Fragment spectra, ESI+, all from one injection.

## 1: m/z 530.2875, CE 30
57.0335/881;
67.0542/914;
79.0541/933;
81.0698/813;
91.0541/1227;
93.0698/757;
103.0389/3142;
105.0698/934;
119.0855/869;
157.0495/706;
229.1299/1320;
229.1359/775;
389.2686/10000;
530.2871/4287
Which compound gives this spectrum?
Ion C26H45NO8P+, likely [M+H]+ of C26H44NO8P; structure open. Likely class: Glycerophospholipids. Confidence 0.93.
Peak assignments: 530.2871 C26H45NO8P+ precursor | 389.2686 C24H37O4+ loss of C2H8NO4P | 157.0495 C7H9O4+ | 119.0855 C9H11+ | 105.0698 C8H9+ | 103.0389 C4H7O3+ | 93.0698 C7H9+ | 91.0541 C7H7+ | 81.0698 C6H9+ | 79.0541 C6H7+ | 67.0542 C5H7+ | 57.0335 C3H5O+
Candidates for C26H44NO8P [M+H]+, with the chance of each: CCCCCC=CCC=CCC=CCC=CCCCC(=O)OCC(COP(=O)(O)OCCN)OC=O (in silico): 8% | CCCCCC=CCC=CCC=CCC=CCCCC(=O)OC(COC=O)COP(=O)(O)OCCN (in silico): 6% | other: 86%

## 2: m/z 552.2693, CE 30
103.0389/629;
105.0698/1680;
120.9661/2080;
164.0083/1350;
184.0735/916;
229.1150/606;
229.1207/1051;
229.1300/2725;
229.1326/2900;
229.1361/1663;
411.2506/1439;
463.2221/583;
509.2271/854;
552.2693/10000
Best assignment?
Ion formula C26H44NNaO8P+; adduct and structure open. Confidence 0.93.
Peak assignments: 552.2693 C26H44NNaO8P+ precursor | 509.2271 C24H39NaO8P+ loss of C2H5N | 463.2221 C23H37NaO6P+ loss of C3H7NO2 | 164.0083 C2H8NNaO4P+ | 105.0698 C8H9+ | 103.0389 C4H7O3+

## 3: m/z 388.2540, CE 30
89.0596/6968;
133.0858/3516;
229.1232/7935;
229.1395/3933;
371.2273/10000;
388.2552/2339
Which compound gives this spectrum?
Best structure, with high confidence: Octaethylene glycol, OCCOCCOCCOCCOCCOCCOCCOCCO (C16H34O9, [M+NH4]+). Confidence 1.00.
Peak assignments: 388.2552 C16H38NO9+ precursor | 371.2273 C16H35O9+ loss of NH3 | 133.0858 C6H13O3+ (*CCOCCOCCO) | 89.0596 C4H9O2+ (*CCOCCO)
Candidates for C16H34O9 [M+NH4]+, with the chance of each: Octaethylene glycol, OCCOCCOCCOCCOCCOCCOCCOCCO: 100% | other: 0%

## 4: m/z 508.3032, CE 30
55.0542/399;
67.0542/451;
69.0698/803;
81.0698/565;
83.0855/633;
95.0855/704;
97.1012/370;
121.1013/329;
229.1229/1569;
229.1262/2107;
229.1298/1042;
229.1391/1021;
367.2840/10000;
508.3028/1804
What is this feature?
Ion C24H47NO8P+, likely [M+H]+ of C24H46NO8P; structure open. Likely class: Glycerophospholipids. Confidence 0.95.
Peak assignments: 508.3028 C24H47NO8P+ precursor | 367.2840 C22H39O4+ loss of C2H8NO4P | 95.0855 C7H11+ | 83.0855 C6H11+ | 81.0698 C6H9+ | 69.0698 C5H9+ | 67.0542 C5H7+
Candidates for C24H46NO8P [M+H]+, with the chance of each: CCCCCCCCC=CCCCCCCCC(=O)OCC(COP(=O)(O)OCCN)OC=O (in silico): 7% | CCCCCCCCC=CCCCCCCCC(=O)OC(COC=O)COP(=O)(O)OCCN (in silico): 4% | other: 89%

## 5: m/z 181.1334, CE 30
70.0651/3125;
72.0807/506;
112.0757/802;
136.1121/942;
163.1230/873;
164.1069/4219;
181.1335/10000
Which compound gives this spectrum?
Ion formula C10H17N2O+; adduct and structure open. Confidence 1.00.
Peak assignments: 181.1335 C10H17N2O+ precursor | 164.1069 C10H14NO+ loss of NH3 | 163.1230 C10H15N2+ loss of H2O | 136.1121 C9H14N+ loss of CH3NO | 112.0757 C6H10NO+ loss of C4H7N | 72.0807 C4H10N+ loss of C6H7NO | 70.0651 C4H8N+ loss of C6H9NO
